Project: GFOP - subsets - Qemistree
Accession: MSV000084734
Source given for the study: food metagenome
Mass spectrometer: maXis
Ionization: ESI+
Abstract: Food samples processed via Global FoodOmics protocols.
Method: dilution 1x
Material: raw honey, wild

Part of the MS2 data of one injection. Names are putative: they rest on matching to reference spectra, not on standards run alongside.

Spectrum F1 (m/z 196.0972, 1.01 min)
(91.0547 43) = C7H7+, (119.0497 43) = C8H7O+ (loss of C2H7NO2), (120.0519 3), (137.0602 100) = C8H9O2+ (loss of C2H5NO), (138.0643 9)
Assignment: Composition C10H14NO3+; not identified further. Likely class: Phenols.

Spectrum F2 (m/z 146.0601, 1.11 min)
(77.0383 2) = C6H5+ (loss of C3H3NO), (91.0549 12) = C7H7+ (loss of C2HNO), (95.0492 2), (104.0501 4) = C7H6N+ (loss of C2H2O), (105.0443 10), (117.0578 9) = C8H7N+•, (118.0645 6) = C8H8N+ (loss of CO), (128.0494 6) = C9H6N+ (loss of H2O), (129.0483 2), (146.0602 100) = C9H8NO+ (precursor)
Assignment: Composition C9H8NO+; not identified further.

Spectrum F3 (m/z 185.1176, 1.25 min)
(91.0544 54) = C7H7+ (loss of C3H10O3), (93.0700 56) = C7H9+ (loss of C3H8O3), (97.0654 81) = C6H9O+ (loss of C4H8O2), (105.0454 43), (105.0699 100) = C8H9+ (loss of C2H8O3), (107.0855 47) = C8H11+ (loss of C2H6O3), (111.0442 49) = C6H7O2+ (loss of C4H10O), (121.1012 69) = C9H13+ (loss of CH2O2 + H2O), (122.0732 57) = C8H10O+•, (137.0964 80) = C9H13O+ (loss of CH4O2)
Assignment: Composition C10H17O3+; not identified further.

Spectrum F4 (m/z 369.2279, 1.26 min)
(83.0501 6) = C5H7O+, (111.0441 4) = C6H7O2+, (121.1016 14) = C9H13+, (125.0970 7) = C8H13O+, (137.0971 5) = C9H13O+, (139.1116 18) = C9H15O+, (149.0957 5) = C10H13O+, (167.1069 100) = C10H15O2+, (168.1109 11), (185.1179 18) = C10H17O3+
Assignment: Composition C20H33O6+; not identified further.

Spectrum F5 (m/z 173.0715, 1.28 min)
(128.0485 3), (129.0575 100) = C9H7N+•, (130.0609 6), (133.0524 7), (155.0603 24) = C10H7N2+ (loss of H2O), (156.0678 10) = C10H8N2+•, (161.0472 7), (173.0720 7) = C10H9N2O+ (precursor)
Assignment: Ion C10H9N2O+, likely [M+H]+ of C10H8N2O; structure open.
Candidates for C10H8N2O [M+H]+, with the chance of each: 4-quinolylaldoxime, ON=Cc1ccnc2ccccc12: 9% | N-(quinolin-6-ylmethylidene)hydroxylamine, ON=Cc1ccc2ncccc2c1: 6% | none of these: 85%

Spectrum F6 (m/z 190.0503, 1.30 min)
(89.0390 6) = C7H5+, (116.0496 27) = C8H6N+ (loss of C2H2O3), (144.0445 46) = C9H6NO+ (loss of CH2O2), (145.0479 4), (162.0553 100) = C9H8NO2+ (loss of CO), (163.0585 7)
Assignment: C10H7NO3, seen as [M+H]+. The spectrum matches Kynurenic acid, O=C(O)c1cc(=O)c2ccccc2[nH]1 (MSI level 2). The isomer 1-oxo-1,2-dihydroisoquinoline-3-carboxylic acid (O=C(O)c1cc2ccccc2c(=O)[nH]1) fits about as well. Class: Organoheterocyclic compounds / Quinolines and derivatives.

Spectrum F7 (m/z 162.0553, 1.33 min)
(85.0285 2) = C4H5O2+ (loss of C5H3N), (89.0387 18) = C7H5+ (loss of C2H3NO2), (116.0495 49) = C8H6N+ (loss of CH2O2), (117.0533 5), (120.0446 9) = C7H6NO+ (loss of C2H2O), (129.0430 3), (134.0603 4) = C8H8NO+ (loss of CO), (144.0444 29) = C9H6NO+ (loss of H2O), (145.0468 3), (162.0551 100) = C9H8NO2+ (precursor)
Assignment: Composition C9H8NO2+; not identified further. Likely class: Quinolines and derivatives. May be an in-source fragment. May be an in-source fragment of F6.

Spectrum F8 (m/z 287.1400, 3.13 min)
(182.0849 26) = C12H10N2+•, (195.0904 12), (206.0845 15) = C14H10N2+•, (207.0921 10) = C14H11N2+ (loss of C2H8O3), (208.0998 40) = C14H12N2+•, (209.1065 36), (233.1079 15) = C16H13N2+ (loss of 3 H2O), (251.1184 32) = C16H15N2O+ (loss of 2 H2O), (269.1286 100) = C16H17N2O2+ (loss of H2O), (270.1340 17)
Assignment: Ion C16H19N2O3+, likely [M+H]+ of C16H18N2O3; structure open. Likely class: Harmala alkaloids.
Candidates for C16H18N2O3 [M+H]+, with the chance of each: 5-(9H-pyrido[3,4-b]indol-1-yl)pentane-1,2,5-triol, OCC(O)CCC(O)c1nccc2c1[nH]c1ccccc12 (in silico): 7% | CC(C(O)CO)C(O)c1nccc2c1[nH]c1ccccc12 (in silico): 5% | OCC(O)C(O)CCc1nccc2c1[nH]c1ccccc12 (in silico): 3% | none of these: 85%

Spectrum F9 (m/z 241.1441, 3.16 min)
(107.0859 15) = C8H11+, (109.1013 63) = C8H13+, (111.0808 39) = C7H11O+, (119.0854 17) = C9H11+, (122.0726 50) = C8H10O+•, (123.0802 56) = C8H11O+, (125.0966 45) = C8H13O+, (135.0807 17) = C9H11O+, (137.0963 100) = C9H13O+, (153.0918 35) = C9H13O2+ (loss of C4H8O2)
Assignment: Ion C13H21O4+, likely [M+H]+ of C13H20O4; structure open.

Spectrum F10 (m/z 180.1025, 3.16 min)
(91.0548 9) = C7H7+ (loss of C3H7NO2), (105.0713 11), (112.0757 19) = C6H10NO+ (loss of C4H4O), (120.0813 37) = C8H10N+ (loss of C2H4O2), (124.0756 10) = C7H10NO+ (loss of C3H4O), (132.0829 9), (134.0977 18) = C9H12N+ (loss of CH2O2), (138.0890 16), (144.0806 15) = C10H10N+ (loss of 2 H2O), (162.0917 100) = C10H12NO+ (loss of H2O)
Assignment: Ion C10H14NO2+, likely [M+H]+ of C10H13NO2; structure open.

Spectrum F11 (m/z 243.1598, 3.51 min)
(93.0707 9) = C7H9+, (97.0637 5), (105.0702 13), (109.1022 5), (121.1017 63) = C9H13+, (123.0803 14), (139.1121 100) = C9H15O+, (140.1160 7), (149.0959 8) = C10H13O+ (loss of C3H10O3), (163.1125 9)
Assignment: Level 3: related to the [M+H-H2O]+ ion of Sebacic acid, O=C(O)CCCCCCCCC(=O)O, with +C3H6O (+58.0419 Da). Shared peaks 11, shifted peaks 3. Ion formula C13H23O4+. The formula is firmer than the structure.

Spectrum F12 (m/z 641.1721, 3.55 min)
(317.0667 100) = C16H13O7+, (318.0692 20), (359.0788 4), (360.0804 3), (361.0837 4), (479.1197 15) = C22H23O12+, (480.1253 3)
Assignment: Composition C28H33O17+; not identified further.

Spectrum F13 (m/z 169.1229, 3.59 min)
(81.0704 20) = C6H9+ (loss of C4H8O2), (85.0650 15) = C5H9O+ (loss of C5H8O), (91.0547 13) = C7H7+ (loss of C3H10O2), (105.0705 23) = C8H9+ (loss of C2H8O2), (108.0575 15) = C7H8O+•, (109.0651 16) = C7H9O+ (loss of C3H8O), (121.0652 15) = C8H9O+ (loss of C2H8O), (121.1015 15) = C9H13+ (loss of CH4O2), (123.0807 100) = C8H11O+ (loss of C2H6O), (151.1122 20) = C10H15O+ (loss of H2O)
Assignment: Ion C10H17O2+, likely [M+H]+ of C10H16O2; structure open.
Candidates for C10H16O2 [M+H]+, with the chance of each: 4-(hydroxymethyl)-3,5,5-trimethylcyclohex-2-en-1-one, CC1=CC(=O)CC(C)(C)C1CO: 35% | 5-(hydroxymethyl)-2,3,4,4-tetramethylcyclopent-2-en-1-one, CC1=C(C)C(C)(C)C(CO)C1=O: 4% | CC(C)C1=CC(=O)C(C)C1CO: 3% | none of these: 58%

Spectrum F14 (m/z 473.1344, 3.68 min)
(108.0434 31) = C4H4N4+•, (156.0113 18) = C6H6NO2S+, (156.0776 100) = C6H10N3O2+, (218.0232 20), (254.1021 50) = C12H16NO5+, (255.1074 12), (311.0818 35) = C12H15N4O4S+, (318.0632 19) = C10H14N4O6S+•, (353.0912 58), (473.1337 92) = C18H25N4O9S+ (precursor)
Assignment: Ion C18H25N4O9S+, likely [M+H]+ of C18H24N4O9S; structure open. Likely class: Benzene and substituted derivatives.
Candidates for C18H24N4O9S [M+H]+, with the chance of each: COc1cc(NS(=O)(=O)c2ccc(NC3OC(CO)C(O)C(O)C3O)cc2)nc(OC)n1 (in silico): 18% | none of these: 82%

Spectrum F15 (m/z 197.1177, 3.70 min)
(91.0549 37) = C7H7+, (105.0701 56) = C8H9+ (loss of C3H8O3), (107.0858 40) = C8H11+ (loss of C3H6O3), (119.0858 18) = C9H11+ (loss of C2H6O3), (121.1017 15), (133.1021 100) = C10H13+ (loss of CH2O2 + H2O), (134.0370 16), (135.0792 19), (161.0968 23) = C11H13O+ (loss of 2 H2O), (179.1066 33) = C11H15O2+ (loss of H2O)
Assignment: [M+H]+, C11H16O3, CC1(C)CC(O)CC2(C)OC(=O)C=C12, Loliolide [level 2] Stereochemistry is not determined. Belongs to Benzofurans.

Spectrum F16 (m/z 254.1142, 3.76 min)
(96.0810 11) = C6H10N+, (122.0477 33) = C6H6N2O+•, (123.0914 31) = C7H11N2+, (124.0762 9) = C7H10NO+, (151.0511 18) = C7H7N2O2+, (151.0871 48) = C8H11N2O+, (179.0814 100) = C9H11N2O2+ (loss of C2H5NO2), (180.0842 9), (208.1092 39) = C10H14N3O2+ (loss of CH2O2), (254.1141 20) = C11H16N3O4+ (precursor)
Assignment: Ion C11H16N3O4+, likely [M+H]+ of C11H15N3O4; structure open. Likely class: Carboxylic acids and derivatives.

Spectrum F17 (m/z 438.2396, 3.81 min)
(119.0489 6) = C8H7O+ (*C=Cc1ccc(O)cc1), (147.0443 100) = C9H7O2+ coumaroyl acylium, (148.0477 10), (204.1022 74) = C12H14NO2+ (*CCCNC(=O)C=Cc1ccc(O)cc1), (205.1059 10), (218.1178 9), (275.1762 8) = C16H23N2O2+, (292.2029 33) = C16H26N3O2+, (293.2058 6), (438.2393 27) = C25H32N3O4+ (precursor)
Assignment: Level 2: Dicoumaroyl Spermidine | C25H31N3O4 | [M+H]+ | O=C(C=Cc1ccc(O)cc1)NCCCCNCCCNC(=O)C=Cc1ccc(O)cc1

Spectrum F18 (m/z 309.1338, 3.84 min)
(95.0862 92) = C7H11+, (109.0286 73) = C6H5O2+, (109.1015 82) = C8H13+, (110.0359 34) = C6H6O2+•, (119.0861 41) = C9H11+, (123.0448 48) = C7H7O2+, (127.0386 76) = C6H7O3+, (137.0966 100) = C9H13O+, (149.0608 33) = C9H9O2+, (309.1334 81) = C16H21O6+ (precursor)
Assignment: Ion C16H21O6+, likely [M+H]+ of C16H20O6; structure open.

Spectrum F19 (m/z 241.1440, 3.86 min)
(107.0861 27) = C8H11+, (109.1011 30) = C8H13+, (111.0805 81) = C7H11O+, (122.0729 27) = C8H10O+•, (123.0442 29) = C7H7O2+, (125.0962 99) = C8H13O+, (137.0960 100) = C9H13O+, (139.0758 82) = C8H11O2+, (139.1123 24) = C9H15O+, (153.0914 90) = C9H13O2+ (loss of C4H8O2)
Assignment: Composition C13H21O4+; not identified further.

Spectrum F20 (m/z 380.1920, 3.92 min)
(95.0866 28) = C7H11+, (109.0282 39) = C6H5O2+, (109.1008 26) = C8H13+, (119.0850 19) = C9H11+, (127.0393 38) = C6H7O3+, (137.0961 100) = C9H13O+, (155.1079 39) = C9H15O2+, (165.0924 14), (183.1019 16) = C10H15O3+, (327.1457 19)
Assignment: Ion C16H30NO9+, likely [M+NH4]+ of C16H26O9; structure open. Likely class: Saccharolipids.

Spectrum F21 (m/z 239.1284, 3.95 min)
(107.0862 20) = C8H11+, (125.0967 100) = C8H13O+, (133.1013 21) = C10H13+, (135.0809 69) = C9H11O+, (137.0603 23) = C8H9O2+, (137.0956 16) = C9H13O+, (151.1128 43) = C10H15O+ (loss of C3H4O3), (160.0894 15) = C11H12O+•, (161.0977 32), (178.0992 18) = C11H14O2+•
Assignment: Ion C13H19O4+, likely [M+H]+ of C13H18O4; structure open.

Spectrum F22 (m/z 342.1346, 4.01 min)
(91.0543 27) = C7H7+, (179.0692 16), (205.0501 100) = C11H9O4+, (206.0553 13), (223.0616 11), (251.1067 46) = C17H15O2+ (loss of C2H5NO3), (279.1015 41) = C18H15O3+ (loss of CH5NO2), (307.0974 27) = C19H15O4+ (loss of H2O + NH3), (325.1073 35) = C19H17O5+ (loss of NH3), (342.1338 26) = C19H20NO5+ (precursor)
Assignment: Composition C19H20NO5+; not identified further.

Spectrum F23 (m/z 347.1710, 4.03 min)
(81.0711 16), (93.0712 17), (95.0865 22) = C7H11+, (97.1013 19) = C7H13+, (109.0285 23) = C6H5O2+, (121.1011 50) = C9H13+, (127.0387 16) = C6H7O3+, (139.1117 100) = C9H15O+, (185.1178 31) = C10H17O3+, (203.1279 35) = C10H19O4+
Assignment: Composition C16H27O8+; not identified further.

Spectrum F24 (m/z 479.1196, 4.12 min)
(302.0428 17) = C15H10O7+•, (317.0661 100) = C16H13O7+, (318.0704 18), (359.0773 4) = C18H15O8+, (360.0808 5), (361.0817 8)
Assignment: Composition C22H23O12+; not identified further.

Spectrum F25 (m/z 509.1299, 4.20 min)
(332.0536 18) = C16H12O8+•, (333.0573 4), (347.0767 100) = C17H15O8+, (348.0805 21), (349.0836 3), (359.0764 3), (389.0896 4)
Assignment: Ion C23H25O13+, likely [M+H]+ of C23H24O13; structure open. Likely class: Flavonoids.

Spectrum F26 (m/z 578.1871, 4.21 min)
(359.0776 35), (385.0915 20), (399.1084 100), (400.1124 27), (494.1448 16) = C25H19F3N5O3+ (loss of C2H4N4), (524.1557 30) = C27H17F3N9+ (loss of 3 H2O), (542.1678 27) = C27H19F3N9O+ (loss of 2 H2O), (560.1767 56) = C27H21F3N9O2+ (loss of H2O), (561.1805 22), (578.1868 85) = C27H23F3N9O3+ (precursor)
Assignment: C27H23F3N9O3+ fits the precursor and fragments; [M+H]+ of C27H22F3N9O3. Structure not assigned.

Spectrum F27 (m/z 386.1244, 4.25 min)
(329.0665 5) = C17H13O7+ (loss of C3H7N), (339.0508 29), (340.0540 6), (343.0818 5) = C18H15O7+ (loss of C2H5N), (354.0742 43) = C19H14O7+•, (355.0776 9), (357.0978 7) = C19H17O7+ (loss of CH3N), (369.0976 100) = C20H17O7+ (loss of NH3), (370.1007 22), (386.1245 10) = C20H20NO7+ (precursor)
Assignment: Composition C20H20NO7+; not identified further.

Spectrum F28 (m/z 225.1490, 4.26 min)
(91.0547 17) = C7H7+, (105.0704 9) = C8H9+, (107.0838 8), (109.0678 14), (119.0874 8), (121.0646 8) = C8H9O+, (121.1005 11) = C9H13+, (123.0806 100) = C8H11O+, (125.0971 11) = C8H13O+, (149.0981 10)
Assignment: Composition C13H21O3+; not identified further.

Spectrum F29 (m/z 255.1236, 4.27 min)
(111.0443 16) = C6H7O2+, (121.1017 30) = C9H13+, (135.0812 15) = C9H11O+, (139.0390 28) = C7H7O3+, (149.0961 63) = C10H13O+, (153.0542 21) = C8H9O3+, (153.1272 25) = C10H17O+, (167.1074 100) = C10H15O2+ (loss of C3H4O3), (177.0914 28) = C11H13O2+ (loss of C2H6O3), (195.1022 81) = C11H15O3+ (loss of C2H4O2)
Assignment: Ion C13H19O5+, likely [M+H]+ of C13H18O5; structure open.
Candidates for C13H18O5 [M+H]+, with the chance of each: CC1CCC2CC(=O)OC3OC4CCC1C23OO4: 8% | CC(=O)OC1OC2CC34CCCCC3(O2)C1OC4: 4% | none of these: 88%

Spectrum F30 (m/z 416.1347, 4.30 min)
(151.0391 4) = C8H7O3+, (369.0613 22), (370.0648 5), (373.0922 5) = C19H17O8+ (loss of C2H5N), (384.0849 36) = C20H16O8+•, (385.0878 8), (387.1080 8) = C20H19O8+ (loss of CH3N), (399.1082 100) = C21H19O8+ (loss of NH3), (400.1115 25), (416.1348 13) = C21H22NO8+ (precursor)
Assignment: Composition C21H22NO8+; not identified further.

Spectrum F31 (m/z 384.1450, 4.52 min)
(116.0712 5) = C5H10NO2+, (165.0187 100) = C8H5O4+, (166.0217 9), (183.0293 12) = C8H7O5+, (267.0659 10) = C16H11O4+, (269.0811 55) = C16H13O4+, (270.0847 9)
Assignment: Composition C21H22NO6+; not identified further. Likely class: Flavonoids.

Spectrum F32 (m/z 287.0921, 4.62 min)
(91.0548 100) = C7H7+, (92.0581 7), (167.0350 38) = C8H7O4+, (210.0688 8), (213.0913 75) = C14H13O2+ (loss of C2H2O3), (214.0961 7), (226.0628 50) = C14H10O3+•, (227.0671 7), (241.0861 44) = C15H13O3+ (loss of CH2O2), (269.0815 7) = C16H13O4+ (loss of H2O)
Assignment: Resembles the [M+H]+ spectrum of 3,5-dihydroxy-2-(4-hydroxyphenyl)-7-methoxy-2,3-dihydrochromen-4-one (COc1cc(O)c2c(c1)OC(c1ccc(O)cc1)C(O)C2=O, m/z 303.0863); the precursor differs by -O. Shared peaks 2, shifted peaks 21. That gives C16H14O5 ([M+H]+). The formula is firmer than the structure.

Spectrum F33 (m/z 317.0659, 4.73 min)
(147.0436 4) = C9H7O2+, (147.1163 5), (151.0419 4), (159.1165 4), (228.0421 3), (274.0485 11) = C14H10O6+•, (301.0356 20) = C15H9O7+ (loss of CH4), (302.0428 100) = C15H10O7+•, (303.0468 18), (317.0668 30) = C16H13O7+ (precursor)
Assignment: Composition C16H13O7+; not identified further. Likely class: Flavonoids.

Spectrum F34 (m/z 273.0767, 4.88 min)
(121.0287 6) = C7H5O2+, (149.0235 39) = C8H5O3+, (153.0187 59) = C7H5O4+, (153.0701 9) = C12H9+, (181.0655 9) = C13H9O+ (loss of C2H4O4), (199.0759 100) = C13H11O2+ (loss of C2H2O3), (200.0793 9), (209.0615 5), (227.0707 16) = C14H11O3+ (loss of CH2O2), (255.0666 6) = C15H11O4+ (loss of H2O)
Assignment: Level 2: Pinobanksin | C15H12O5 | [M+H]+ | O=C1c2c(O)cc(O)cc2OC(c2ccccc2)C1O Could also be O=C1C(O)c2c(O)cc(O)cc2OC1c1ccccc1. Class: Flavonoids.

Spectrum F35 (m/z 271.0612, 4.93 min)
(119.0487 3) = C8H7O+, (149.0240 3) = C8H5O3+, (153.0187 17) = C7H5O4+, (199.0766 5) = C13H11O2+ (loss of C2O3), (226.0638 10) = C14H10O3+•, (253.0499 3) = C15H9O4+ (loss of H2O), (254.0577 38) = C15H10O4+•, (255.0626 5), (269.0815 20), (271.0607 100) = C15H11O5+ (precursor)
Assignment: Composition C15H11O5+; not identified further. Likely class: Flavonoids.

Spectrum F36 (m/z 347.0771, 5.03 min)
(272.0325 4), (289.0352 11) = C14H9O7+ (loss of C3H6O), (300.0274 7), (301.0349 23) = C15H9O7+ (loss of C2H6O), (302.0384 4), (315.0507 7) = C16H11O7+ (loss of CH4O), (317.0307 5) = C15H9O8+ (loss of C2H6), (332.0537 100) = C16H12O8+•, (333.0571 15), (347.0771 61) = C17H15O8+ (precursor)
Assignment: [M+H]+ of Limocitrin (C17H14O8); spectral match. COc1cc(-c2oc3c(OC)c(O)cc(O)c3c(=O)c2O)ccc1O. Class: Phenylpropanoids and polyketides > Flavonoids.

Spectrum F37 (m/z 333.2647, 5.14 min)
(81.0702 55) = C6H9+, (93.0705 37) = C7H9+, (95.0863 100) = C7H11+, (107.0859 43) = C8H11+, (109.1011 90) = C8H13+, (121.1015 73) = C9H13+, (123.1169 43) = C9H15+, (135.1169 60) = C10H15+, (261.2222 50) = C18H29O+ (loss of H8O4), (279.2322 71) = C18H31O2+ (loss of 3 H2O)
Assignment: Ion C18H37O5+, likely [M+H]+ of C18H36O5; structure open.

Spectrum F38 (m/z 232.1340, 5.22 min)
(135.1043 7), (158.0962 6) = C11H12N+ (loss of C3H6O2), (161.0847 9), (162.0912 7) = C10H12NO+ (loss of C4H6O), (175.0993 17) = C11H13NO+•, (176.1069 13) = C11H14NO+ (loss of C3H4O), (189.0787 34) = C11H11NO2+•, (204.1026 100) = C12H14NO2+ (loss of C2H4), (205.1060 10), (232.1338 16) = C14H18NO2+ (precursor)
Assignment: Ion C14H18NO2+, likely [M+H]+ of C14H17NO2; structure open.
Candidates for C14H17NO2 [M+H]+, with the chance of each: 6-ethoxy-2,2,4-trimethylquinolin-8-one, CCOC1=CC(=O)C2=NC(C)(C)C=C(C)C2=C1: 17% | none of these: 83%
